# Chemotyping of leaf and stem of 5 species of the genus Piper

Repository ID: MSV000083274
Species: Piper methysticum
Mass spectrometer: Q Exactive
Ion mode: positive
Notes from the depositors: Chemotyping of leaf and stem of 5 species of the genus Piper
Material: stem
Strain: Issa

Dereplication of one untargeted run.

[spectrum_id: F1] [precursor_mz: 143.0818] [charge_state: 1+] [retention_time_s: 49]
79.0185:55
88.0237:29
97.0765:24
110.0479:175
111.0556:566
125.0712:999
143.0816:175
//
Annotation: Ion C6H11N2O2+, likely [M+H]+ of C6H10N2O2; structure open.
Peak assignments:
  m/z 143.0816 C6H11N2O2+ precursor
  m/z 125.0712 C6H9N2O+ loss of H2O
  m/z 111.0556 C5H7N2O+ loss of CH4O
  m/z 110.0479 C5H6N2O+•
  m/z 79.0185 C5H3O+ loss of CH8N2O
Candidates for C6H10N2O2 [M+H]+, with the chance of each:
  2-(1H-imidazol-5-yl)-1-methoxyethanol, COC(O)Cc1cnc[nH]1, p=0.30
  not listed, p=0.70

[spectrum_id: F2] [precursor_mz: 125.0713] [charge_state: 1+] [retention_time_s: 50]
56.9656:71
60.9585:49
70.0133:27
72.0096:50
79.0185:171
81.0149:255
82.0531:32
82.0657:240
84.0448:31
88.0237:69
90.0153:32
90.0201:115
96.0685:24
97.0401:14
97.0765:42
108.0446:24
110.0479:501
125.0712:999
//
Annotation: Ion C6H9N2O+, likely [M+H]+ of C6H8N2O; structure open.
Peak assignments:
  m/z 125.0712 C6H9N2O+ precursor
  m/z 110.0479 C5H6N2O+•
  m/z 108.0446 C6H6NO+ loss of NH3
  m/z 97.0765 C5H9N2+ loss of CO
  m/z 84.0448 C4H6NO+ loss of C2H3N
  m/z 82.0657 C5H8N+ loss of HNCO
  m/z 79.0185 C5H3O+ loss of CH6N2
Candidates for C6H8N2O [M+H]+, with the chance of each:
  2-methoxy-3-methylpyrazine, COc1nccnc1C, p=0.11
  3-(methylamino)-1H-pyridin-4-one, CNc1c[nH]ccc1=O, p=0.03
  2-Methoxy-6-methylpyrazine, COc1cncc(C)n1, p=0.03
  not listed, p=0.83

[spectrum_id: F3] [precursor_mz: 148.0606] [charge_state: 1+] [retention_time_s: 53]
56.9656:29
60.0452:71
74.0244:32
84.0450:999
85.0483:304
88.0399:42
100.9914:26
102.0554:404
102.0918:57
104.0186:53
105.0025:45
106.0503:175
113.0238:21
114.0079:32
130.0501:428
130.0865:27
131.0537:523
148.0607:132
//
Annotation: [M+H]+ of C5H9NO4: glutamic acid, NC(CCC(=O)O)C(=O)O. Likely class: Carboxylic acids and derivatives.
Peak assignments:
  m/z 148.0607 C5H10NO4+ precursor
  m/z 130.0501 C5H8NO3+ loss of H2O
  m/z 106.0503 C3H8NO3+ loss of C2H2O
  m/z 102.0554 C4H8NO2+ loss of CH2O2
  m/z 88.0399 C3H6NO2+ loss of C2H4O2
  m/z 84.0450 C4H6NO+ loss of CH2O2 + H2O
  m/z 60.0452 C2H6NO+ loss of C3H4O3
Candidates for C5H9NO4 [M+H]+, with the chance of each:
  glutamic acid, NC(CCC(=O)O)C(=O)O, p=0.93
  not listed, p=0.07

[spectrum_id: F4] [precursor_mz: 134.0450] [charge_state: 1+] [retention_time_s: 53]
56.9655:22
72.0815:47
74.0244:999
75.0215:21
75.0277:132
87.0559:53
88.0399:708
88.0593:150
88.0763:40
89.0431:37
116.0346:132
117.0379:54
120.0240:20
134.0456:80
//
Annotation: [M+H]+ of C4H7NO4: Aspartic acid, NC(CC(=O)O)C(=O)O. Likely class: Carboxylic acids and derivatives.
Peak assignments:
  m/z 134.0456 C4H8NO4+ precursor
  m/z 116.0346 C4H6NO3+ loss of H2O
  m/z 88.0399 C3H6NO2+ loss of CH2O2
  m/z 74.0244 C2H4NO2+ loss of C2H4O2
Candidates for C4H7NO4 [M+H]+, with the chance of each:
  Aspartic acid, NC(CC(=O)O)C(=O)O, p=1.00
  not listed, p=0.00

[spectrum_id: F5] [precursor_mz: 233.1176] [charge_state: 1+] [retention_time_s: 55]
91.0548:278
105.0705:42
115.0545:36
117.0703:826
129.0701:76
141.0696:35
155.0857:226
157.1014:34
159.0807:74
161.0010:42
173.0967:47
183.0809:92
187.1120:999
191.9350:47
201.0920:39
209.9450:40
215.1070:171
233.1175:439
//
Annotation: Dihydrokavain, C14H16O3, [M+H]+, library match (level 2). SMILES COC1=CC(=O)OC(CCc2ccccc2)C1. (Phenylpropanoids and polyketides > Kavalactones).
Peak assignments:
  m/z 233.1175 C14H17O3+ precursor
  m/z 215.1070 C14H15O2+ loss of H2O
  m/z 201.0920 C13H13O2+ loss of CH4O
  m/z 187.1120 C13H15O+ loss of CH2O2
  m/z 183.0809 C13H11O+ loss of CH6O2
  m/z 173.0967 C12H13O+ loss of C2H4O2
  m/z 159.0807 C11H11O+ loss of C3H6O2
  m/z 157.1014 C12H13+ loss of C2H4O3
  m/z 155.0857 C12H11+ loss of C2H6O3
  m/z 141.0696 C11H9+ loss of C3H8O3
  m/z 129.0701 C10H9+
  m/z 117.0703 C9H9+
  m/z 115.0545 C9H7+
  m/z 105.0705 C8H9+ from *CCc1ccccc1
  m/z 91.0548 C7H7+ benzyl/tropylium

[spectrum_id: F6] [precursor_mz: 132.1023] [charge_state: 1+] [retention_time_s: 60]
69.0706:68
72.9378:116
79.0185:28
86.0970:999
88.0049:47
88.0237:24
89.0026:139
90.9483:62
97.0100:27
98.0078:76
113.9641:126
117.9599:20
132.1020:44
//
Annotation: Ion C6H14NO2+, likely [M+H]+ of C6H13NO2; structure open. Likely class: Carboxylic acids and derivatives.
Peak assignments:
  m/z 132.1020 C6H14NO2+ precursor
  m/z 86.0970 C5H12N+ loss of CH2O2
  m/z 69.0706 C5H9+ loss of CH5NO2
Candidates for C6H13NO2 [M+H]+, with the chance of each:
  Leucine, CC(C)CC(N)C(=O)O, p=0.13
  Isoleucine, CCC(C)C(N)C(=O)O, p=0.06
  Norleucine, CCCCC(N)C(=O)O, p=0.04
  not listed, p=0.77

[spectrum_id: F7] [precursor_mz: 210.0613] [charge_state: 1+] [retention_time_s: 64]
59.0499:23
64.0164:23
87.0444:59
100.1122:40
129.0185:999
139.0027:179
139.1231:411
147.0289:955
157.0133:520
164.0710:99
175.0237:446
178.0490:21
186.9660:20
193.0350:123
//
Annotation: [M+NH4]+ of C6H8O7: Citric acid, O=C(O)CC(O)(CC(=O)O)C(=O)O.
Peak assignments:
  m/z 193.0350 C6H9O7+ loss of NH3
  m/z 175.0237 C6H7O6+ loss of H2O + NH3
  m/z 157.0133 C6H5O5+ loss of 2 H2O + NH3
  m/z 147.0289 C5H7O5+ loss of CH5NO2
  m/z 129.0185 C5H5O4+ loss of CH7NO3
  m/z 87.0444 C4H7O2+
Candidates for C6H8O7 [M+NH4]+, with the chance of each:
  Citric acid, O=C(O)CC(O)(CC(=O)O)C(=O)O, p=0.90
  not listed, p=0.10

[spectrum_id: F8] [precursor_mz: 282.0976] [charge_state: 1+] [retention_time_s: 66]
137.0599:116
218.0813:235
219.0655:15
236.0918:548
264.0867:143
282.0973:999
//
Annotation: Ion C13H16NO6+, likely [M+H]+ of C13H15NO6; structure open.
Peak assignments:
  m/z 282.0973 C13H16NO6+ precursor
  m/z 264.0867 C13H14NO5+ loss of H2O
  m/z 236.0918 C12H14NO4+ loss of CH2O2
  m/z 218.0813 C12H12NO3+ loss of CH2O2 + H2O
  m/z 137.0599 C8H9O2+
Candidates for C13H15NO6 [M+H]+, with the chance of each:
  O=C(O)CCC(=NCCc1ccc(O)c(O)c1)C(=O)O (in silico), p=0.09
  O=C(O)C(Cc1ccc(O)c(O)c1)N1CC(O)CC1=O, p=0.08
  O=C(CCC(=O)C(=O)O)NCCc1ccc(O)c(O)c1 (in silico), p=0.04
  C=CC1=C(C=CO)C(=O)N(C(CCC(=O)O)C(=O)O)C1, p=0.03
  not listed, p=0.76

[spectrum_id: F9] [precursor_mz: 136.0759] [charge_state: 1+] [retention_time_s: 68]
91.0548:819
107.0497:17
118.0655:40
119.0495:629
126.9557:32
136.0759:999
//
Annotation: Ion formula C8H10NO+; adduct and structure open. May be an in-source fragment.
Peak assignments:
  m/z 136.0759 C8H10NO+ precursor
  m/z 119.0495 C8H7O+ loss of NH3
  m/z 118.0655 C8H8N+ loss of H2O
  m/z 91.0548 C7H7+ loss of CH3NO

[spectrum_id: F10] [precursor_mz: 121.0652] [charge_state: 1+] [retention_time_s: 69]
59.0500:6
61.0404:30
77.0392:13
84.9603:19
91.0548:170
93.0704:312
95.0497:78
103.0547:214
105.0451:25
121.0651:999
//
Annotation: Ion formula C8H9O+; adduct and structure open.
Peak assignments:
  m/z 121.0651 C8H9O+ precursor
  m/z 103.0547 C8H7+ loss of H2O
  m/z 95.0497 C6H7O+ loss of C2H2
  m/z 93.0704 C7H9+ loss of CO
  m/z 91.0548 C7H7+ loss of CH2O
  m/z 77.0392 C6H5+ loss of C2H4O

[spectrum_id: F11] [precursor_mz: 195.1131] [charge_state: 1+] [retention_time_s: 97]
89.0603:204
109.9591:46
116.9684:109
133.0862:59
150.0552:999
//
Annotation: Ion C10H15N2O2+, likely [M+H]+ of C10H14N2O2; structure open.
Peak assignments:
  m/z 150.0552 C8H8NO2+ loss of C2H7N

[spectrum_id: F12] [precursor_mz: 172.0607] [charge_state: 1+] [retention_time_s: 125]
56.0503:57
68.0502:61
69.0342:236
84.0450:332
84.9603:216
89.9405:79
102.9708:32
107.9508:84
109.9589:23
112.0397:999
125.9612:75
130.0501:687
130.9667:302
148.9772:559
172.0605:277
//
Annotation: Ion formula C7H10NO4+; adduct and structure open.
Peak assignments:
  m/z 172.0605 C7H10NO4+ precursor
  m/z 130.0501 C5H8NO3+ loss of C2H2O
  m/z 112.0397 C5H6NO2+ loss of C2H4O2
  m/z 84.0450 C4H6NO+ loss of C3H4O3
  m/z 69.0342 C4H5O+
  m/z 68.0502 C4H6N+
  m/z 56.0503 C3H6N+

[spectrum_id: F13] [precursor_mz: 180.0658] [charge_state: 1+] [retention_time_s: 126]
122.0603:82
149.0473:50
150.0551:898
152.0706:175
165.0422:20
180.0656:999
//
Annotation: Ion formula C9H10NO3+; adduct and structure open.
Peak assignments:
  m/z 180.0656 C9H10NO3+ precursor
  m/z 152.0706 C8H10NO2+ loss of CO
  m/z 150.0551 C8H8NO2+ loss of CH2O
  m/z 122.0603 C7H8NO+ loss of C2H2O2

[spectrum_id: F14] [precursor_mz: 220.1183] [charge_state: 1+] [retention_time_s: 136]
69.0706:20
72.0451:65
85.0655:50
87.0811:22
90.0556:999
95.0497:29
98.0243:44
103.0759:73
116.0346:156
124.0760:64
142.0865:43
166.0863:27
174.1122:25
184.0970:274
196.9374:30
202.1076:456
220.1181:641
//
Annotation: [M+H]+, C9H17NO5, CC(C)(CO)C(O)C(=O)NCCC(=O)O, pantothenic acid [level 2]. Class: Organooxygen compounds.
Peak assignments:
  m/z 220.1181 C9H18NO5+ precursor
  m/z 202.1076 C9H16NO4+ loss of H2O
  m/z 184.0970 C9H14NO3+ loss of 2 H2O
  m/z 174.1122 C8H16NO3+ loss of CH2O2
  m/z 166.0863 C9H12NO2+ loss of 3 H2O
  m/z 142.0865 C7H12NO2+ loss of C2H6O3
  m/z 124.0760 C7H10NO+ loss of C2H8O4
  m/z 116.0346 C4H6NO3+ from *C(=O)NCCC(=O)O
  m/z 103.0759 C5H11O2+ from *C(O)C(C)(C)CO
  m/z 98.0243 C4H4NO2+
  m/z 95.0497 C6H7O+
  m/z 90.0556 C3H8NO2+
  m/z 87.0811 C5H11O+
  m/z 85.0655 C5H9O+
  m/z 72.0451 C3H6NO+
  m/z 69.0706 C5H9+

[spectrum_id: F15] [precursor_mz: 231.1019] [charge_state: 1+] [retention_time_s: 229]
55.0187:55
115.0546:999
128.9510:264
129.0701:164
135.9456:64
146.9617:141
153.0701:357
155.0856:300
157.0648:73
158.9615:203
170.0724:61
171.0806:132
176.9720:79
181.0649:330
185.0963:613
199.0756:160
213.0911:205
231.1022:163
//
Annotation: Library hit: Kawain; C14H14O3; [M+H]+; COC1=CC(=O)OC(C=Cc2ccccc2)C1.
Peak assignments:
  m/z 231.1022 C14H15O3+ precursor
  m/z 213.0911 C14H13O2+ loss of H2O
  m/z 199.0756 C13H11O2+ loss of CH4O
  m/z 185.0963 C13H13O+ loss of CH2O2
  m/z 181.0649 C13H9O+ loss of CH6O2
  m/z 171.0806 C12H11O+ loss of C2H4O2
  m/z 157.0648 C11H9O+ loss of C3H6O2
  m/z 155.0856 C12H11+ loss of C2H4O3
  m/z 153.0701 C12H9+ loss of C2H6O3
  m/z 129.0701 C10H9+
  m/z 115.0546 C9H7+
  m/z 55.0187 C3H3O+

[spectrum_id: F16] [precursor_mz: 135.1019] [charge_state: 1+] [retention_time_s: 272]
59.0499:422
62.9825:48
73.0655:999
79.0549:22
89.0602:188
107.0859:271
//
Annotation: Ion C6H15O3+, likely [M+H]+ of C6H14O3; structure open. Likely class: Organooxygen compounds.
Peak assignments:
  m/z 89.0602 C4H9O2+ loss of C2H6O
  m/z 73.0655 C4H9O+ loss of C2H6O2
  m/z 59.0499 C3H7O+ loss of C3H8O2
Candidates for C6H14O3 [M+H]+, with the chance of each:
  2-(2-Ethoxyethoxy)ethanol, CCOCCOCCO, p=0.57
  not listed, p=0.43

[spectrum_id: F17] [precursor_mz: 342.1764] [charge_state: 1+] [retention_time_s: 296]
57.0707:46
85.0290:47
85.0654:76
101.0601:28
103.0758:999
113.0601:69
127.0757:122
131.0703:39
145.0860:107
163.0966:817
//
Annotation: Ion C13H28NO9+, likely [M+NH4]+ of C13H24O9; structure open. Likely class: Fatty Acyls.
Peak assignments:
  m/z 163.0966 C7H15O4+
  m/z 145.0860 C7H13O3+
  m/z 127.0757 C7H11O2+
  m/z 113.0601 C6H9O2+
  m/z 103.0758 C5H11O2+
  m/z 85.0654 C5H9O+
  m/z 85.0290 C4H5O2+
  m/z 57.0707 C4H9+

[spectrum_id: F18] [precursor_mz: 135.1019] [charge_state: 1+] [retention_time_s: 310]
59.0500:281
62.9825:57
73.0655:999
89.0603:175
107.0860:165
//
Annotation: Ion C6H15O3+, likely [M+H]+ of C6H14O3; structure open. Likely class: Organooxygen compounds.
Peak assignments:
  m/z 89.0603 C4H9O2+ loss of C2H6O
  m/z 73.0655 C4H9O+ loss of C2H6O2
  m/z 59.0500 C3H7O+ loss of C3H8O2
Candidates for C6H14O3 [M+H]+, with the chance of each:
  2-(2-Ethoxyethoxy)ethanol, CCOCCOCCO, p=0.58
  not listed, p=0.42

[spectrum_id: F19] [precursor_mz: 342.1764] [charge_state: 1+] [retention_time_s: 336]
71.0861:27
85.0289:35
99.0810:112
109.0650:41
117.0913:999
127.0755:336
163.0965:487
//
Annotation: Ion C13H28NO9+, likely [M+NH4]+ of C13H24O9; structure open. Likely class: Fatty Acyls.
Peak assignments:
  m/z 163.0965 C7H15O4+
  m/z 127.0755 C7H11O2+
  m/z 117.0913 C6H13O2+
  m/z 109.0650 C7H9O+
  m/z 99.0810 C6H11O+

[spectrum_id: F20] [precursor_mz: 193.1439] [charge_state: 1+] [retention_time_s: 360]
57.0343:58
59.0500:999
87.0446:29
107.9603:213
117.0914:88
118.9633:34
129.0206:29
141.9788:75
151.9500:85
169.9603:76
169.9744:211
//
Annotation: Ion C9H21O4+, likely [M+H]+ of C9H20O4; structure open. Likely class: Organooxygen compounds.
Peak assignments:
  m/z 117.0914 C6H13O2+ loss of C3H8O2
  m/z 59.0500 C3H7O+
  m/z 57.0343 C3H5O+
Candidates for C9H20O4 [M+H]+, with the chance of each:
  2-[2-(2-hydroxypropoxy)propoxy]propan-1-ol, CC(O)COC(C)COC(C)CO, p=0.19
  3-[3-(3-hydroxypropoxy)propoxy]propan-1-ol, OCCCOCCCOCCCO, p=0.05
  1-[2-(2-hydroxypropoxy)propoxy]propan-2-ol, CC(O)COCC(C)OCC(C)O, p=0.03
  not listed, p=0.73
